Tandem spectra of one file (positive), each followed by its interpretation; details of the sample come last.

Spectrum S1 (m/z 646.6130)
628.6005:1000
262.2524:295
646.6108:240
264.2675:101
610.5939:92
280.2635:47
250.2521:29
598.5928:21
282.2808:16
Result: The ion is C42H80NO3+. Likely class: Sphingolipids. Confidence 0.99. It comes off at 493 s.
Peak assignments: 646.6108 C42H80NO3+ precursor | 628.6005 C42H78NO2+ | 610.5939 C42H76NO+ | 280.2635 C18H34NO+ | 264.2675 C18H34N+ | 262.2524 C18H32N+

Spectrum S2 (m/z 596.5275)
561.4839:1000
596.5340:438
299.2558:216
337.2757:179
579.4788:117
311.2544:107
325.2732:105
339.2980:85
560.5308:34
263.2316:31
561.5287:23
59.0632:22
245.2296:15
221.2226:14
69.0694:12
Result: Lipid: DG 33:2 (C36H66O5, [M+NH4]+). It comes off at 446 s.
Peak assignments: 337.2757 C21H37O3+ | 325.2732 C20H37O3+

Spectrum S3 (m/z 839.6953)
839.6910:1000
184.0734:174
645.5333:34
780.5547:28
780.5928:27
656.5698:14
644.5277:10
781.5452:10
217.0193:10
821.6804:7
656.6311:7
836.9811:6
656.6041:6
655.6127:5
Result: [M+H]+ of SM 44:3;O2, C49H95N2O6P (rule-based lipid annotation). It comes off at 486 s.
Peak assignments: 645.5333 C36H74N2O5P+ | 184.0734 C5H15NO4P+

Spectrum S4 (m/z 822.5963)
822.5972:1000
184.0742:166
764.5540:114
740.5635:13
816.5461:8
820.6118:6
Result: The ion is best explained as C47H85NO8P+. It comes off at 376 s.
Peak assignments: 822.5972 C47H85NO8P+ precursor | 740.5635 C42H79NO7P+ | 184.0742 C5H15NO4P+

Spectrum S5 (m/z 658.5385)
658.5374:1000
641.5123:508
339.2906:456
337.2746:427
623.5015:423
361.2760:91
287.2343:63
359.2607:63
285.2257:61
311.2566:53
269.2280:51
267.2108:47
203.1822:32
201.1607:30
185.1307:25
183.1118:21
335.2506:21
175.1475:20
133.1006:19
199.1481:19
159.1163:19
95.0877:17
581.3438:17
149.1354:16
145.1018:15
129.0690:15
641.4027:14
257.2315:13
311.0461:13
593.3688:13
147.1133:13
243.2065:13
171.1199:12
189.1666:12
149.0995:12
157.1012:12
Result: Level 3: DG 38:6 | C41H68O5 | [M+NH4]+. It comes off at 444 s.
Peak assignments: 658.5374 C41H72NO5+ precursor | 641.5123 C41H69O5+ | 623.5015 C41H67O4+ | 361.2760 C23H37O3+ | 359.2607 C23H35O3+ | 339.2906 C21H39O3+ | 337.2746 C21H37O3+ | 311.2566 C19H35O3+ | 269.2280 C20H29+ | 267.2108 C20H27+

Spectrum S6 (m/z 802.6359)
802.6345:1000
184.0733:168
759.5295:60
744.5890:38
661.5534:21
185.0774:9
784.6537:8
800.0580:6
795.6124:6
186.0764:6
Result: phosphatidylcholine; PC 37:1; C45H88NO8P; [M+H]+. Sum composition; the individual chains are not resolved. It comes off at 473 s.
Peak assignments: 802.6345 C45H89NO8P+ precursor | 744.5890 C42H83NO7P+ | 661.5534 C38H78O6P+ | 184.0733 C5H15NO4P+

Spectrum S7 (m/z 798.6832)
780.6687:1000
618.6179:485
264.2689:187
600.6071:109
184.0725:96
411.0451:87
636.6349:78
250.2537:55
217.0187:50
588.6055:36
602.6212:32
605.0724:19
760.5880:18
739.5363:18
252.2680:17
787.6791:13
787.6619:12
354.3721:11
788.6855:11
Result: Ion C47H92NO8+, likely [M+H]+ of C47H91NO8; structure open. Likely class: Sphingolipids. Confidence 0.99. It comes off at 495 s.
Peak assignments: 780.6687 C47H90NO7+ | 636.6349 C41H82NO3+ | 618.6179 C41H80NO2+ | 600.6071 C41H78NO+ | 264.2689 C18H34N+ | 250.2537 C17H32N+

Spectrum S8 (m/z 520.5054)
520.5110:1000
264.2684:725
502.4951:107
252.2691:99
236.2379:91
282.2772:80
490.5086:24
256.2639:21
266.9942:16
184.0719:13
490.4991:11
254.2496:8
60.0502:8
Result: The ion is C34H66NO2+. Likely class: Sphingolipids. Confidence 1.00. It comes off at 415 s.
Peak assignments: 520.5110 C34H66NO2+ precursor | 264.2684 C18H34N+ | 252.2691 C17H34N+ | 236.2379 C16H30N+

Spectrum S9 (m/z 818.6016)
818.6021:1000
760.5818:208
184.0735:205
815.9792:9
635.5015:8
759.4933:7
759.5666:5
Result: ether phosphatidylcholine; PC O-40:7; C48H84NO7P; [M+H]+. It comes off at 407 s.
Peak assignments: 818.6021 C48H85NO7P+ precursor | 760.5818 C46H81O6P+• | 184.0735 C5H15NO4P+

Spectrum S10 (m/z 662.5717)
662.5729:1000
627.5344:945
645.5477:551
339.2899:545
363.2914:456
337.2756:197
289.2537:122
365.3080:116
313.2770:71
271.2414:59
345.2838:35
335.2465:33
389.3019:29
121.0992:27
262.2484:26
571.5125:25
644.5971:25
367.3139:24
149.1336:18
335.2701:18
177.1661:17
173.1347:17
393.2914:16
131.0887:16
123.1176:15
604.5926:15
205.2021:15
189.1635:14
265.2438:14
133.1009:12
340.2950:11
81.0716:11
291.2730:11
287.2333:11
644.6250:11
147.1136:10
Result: Lipid: DG 38:4 (C41H72O5, [M+NH4]+). It comes off at 477 s.
Peak assignments: 662.5729 C41H76NO5+ precursor | 645.5477 C41H73O5+ | 627.5344 C41H71O4+ | 365.3080 C23H41O3+ | 363.2914 C23H39O3+ | 339.2899 C21H39O3+ | 337.2756 C21H37O3+ | 289.2537 C20H33O+ | 271.2414 C20H31+

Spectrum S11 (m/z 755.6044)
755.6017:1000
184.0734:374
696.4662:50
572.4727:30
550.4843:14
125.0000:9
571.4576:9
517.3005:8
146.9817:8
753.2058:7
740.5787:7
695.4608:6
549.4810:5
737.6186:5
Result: Ion C43H84N2O6P+, likely [M+H]+ of C43H83N2O6P; structure open. Likely class: Sphingolipids. Confidence 0.97. It comes off at 378 s.
Peak assignments: 755.6017 C43H84N2O6P+ precursor | 184.0734 C5H15NO4P+

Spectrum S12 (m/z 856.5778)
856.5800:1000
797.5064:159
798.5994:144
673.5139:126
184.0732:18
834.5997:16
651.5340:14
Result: Ion C48H84NNaO8P+, likely [M+Na]+ of C48H84NO8P; structure open. Likely class: Glycerophospholipids. Confidence 0.91. It comes off at 417 s.
Peak assignments: 856.5800 C48H84NNaO8P+ precursor | 797.5064 C45H75NaO8P+

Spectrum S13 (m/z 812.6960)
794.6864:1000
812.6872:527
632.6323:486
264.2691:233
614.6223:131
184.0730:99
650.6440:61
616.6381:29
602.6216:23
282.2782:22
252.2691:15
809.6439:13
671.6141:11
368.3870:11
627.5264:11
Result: Tentative: HexCer 18:1;O2/24:0 (C48H93NO8, [M+H]+). Compound class: hexosylceramide. It comes off at 508 s.
Peak assignments: 794.6864 C48H92NO7+ | 632.6323 C42H82NO2+ | 616.6381 C42H82NO+ | 614.6223 C42H80NO+ | 602.6216 C41H80NO+ | 368.3870 C24H50NO+ | 282.2782 C18H36NO+ | 264.2691 C18H34N+ | 252.2691 C17H34N+

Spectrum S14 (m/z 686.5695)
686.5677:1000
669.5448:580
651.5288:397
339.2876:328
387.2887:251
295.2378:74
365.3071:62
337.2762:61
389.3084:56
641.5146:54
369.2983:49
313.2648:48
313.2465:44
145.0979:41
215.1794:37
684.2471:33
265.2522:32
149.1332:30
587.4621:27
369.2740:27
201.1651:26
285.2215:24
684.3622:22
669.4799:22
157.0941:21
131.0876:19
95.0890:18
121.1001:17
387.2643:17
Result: Ion C43H76NO5+, likely [M+NH4]+ of C43H72O5; structure open. Confidence 0.97. It comes off at 467 s.
Peak assignments: 686.5677 C43H76NO5+ precursor | 669.5448 C43H73O5+ | 641.5146 C41H69O5+ | 389.3084 C25H41O3+ | 387.2887 C25H39O3+ | 369.2983 C22H41O4+ | 365.3071 C23H41O3+ | 339.2876 C21H39O3+ | 337.2762 C21H37O3+ | 285.2215 C20H29O+ | 265.2522 C18H33O+ | 215.1794 C16H23+ | 201.1651 C15H21+ | 149.1332 C11H17+

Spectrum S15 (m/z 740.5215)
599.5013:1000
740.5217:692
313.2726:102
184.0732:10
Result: The ion is C41H75NO8P+. Likely class: Glycerophospholipids. Confidence 0.97. It comes off at 391 s.
Peak assignments: 740.5217 C41H75NO8P+ precursor | 599.5013 C39H67O4+ | 313.2726 C19H37O3+

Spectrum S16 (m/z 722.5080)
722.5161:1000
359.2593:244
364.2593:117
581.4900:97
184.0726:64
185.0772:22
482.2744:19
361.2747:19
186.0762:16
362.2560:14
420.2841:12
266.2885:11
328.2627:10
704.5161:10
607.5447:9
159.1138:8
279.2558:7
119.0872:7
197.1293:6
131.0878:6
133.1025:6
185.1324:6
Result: The ion is C41H73NO7P+. Confidence 1.00. It comes off at 385 s.
Peak assignments: 722.5161 C41H73NO7P+ precursor | 364.2593 C18H39NO4P+ | 361.2747 C23H37O3+ | 359.2593 C23H35O3+ | 328.2627 C22H34NO+ | 184.0726 C5H15NO4P+

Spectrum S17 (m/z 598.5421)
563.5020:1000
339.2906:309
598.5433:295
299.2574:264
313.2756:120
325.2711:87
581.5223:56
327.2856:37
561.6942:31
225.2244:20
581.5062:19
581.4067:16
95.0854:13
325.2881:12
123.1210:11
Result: Level 3: DG 33:1 | C36H68O5 | [M+NH4]+. It comes off at 469 s.
Peak assignments: 598.5433 C36H72NO5+ precursor | 563.5020 C36H67O4+ | 339.2906 C21H39O3+ | 313.2756 C19H37O3+ | 299.2574 C18H35O3+

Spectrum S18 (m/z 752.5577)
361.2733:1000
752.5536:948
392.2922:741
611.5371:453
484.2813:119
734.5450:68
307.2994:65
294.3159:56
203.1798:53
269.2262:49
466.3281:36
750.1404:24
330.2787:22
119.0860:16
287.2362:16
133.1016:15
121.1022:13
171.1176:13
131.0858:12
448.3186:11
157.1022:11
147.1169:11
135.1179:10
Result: [M+H]+ of C43H78NO7P. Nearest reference: PE O-38:5; the fit is partial. It comes off at 444 s.
Peak assignments: 752.5536 C43H79NO7P+ precursor | 484.2813 C25H43NO6P+ | 466.3281 C23H49NO6P+ | 392.2922 C20H43NO4P+ | 361.2733 C23H37O3+ | 330.2787 C22H36NO+ | 307.2994 C21H39O+ | 294.3159 C20H40N+ | 287.2362 C20H31O+ | 269.2262 C20H29+ | 203.1798 C15H23+ | 171.1176 C13H15+ | 157.1022 C12H13+ | 147.1169 C11H15+ | 135.1179 C10H15+ | 133.1016 C10H13+ | 131.0858 C10H11+ | 121.1022 C9H13+ | 119.0860 C9H11+

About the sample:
Species: Homo sapiens
Material: fasted plasma
Method: positive mode QTOF
Clinical group: healthy control
Data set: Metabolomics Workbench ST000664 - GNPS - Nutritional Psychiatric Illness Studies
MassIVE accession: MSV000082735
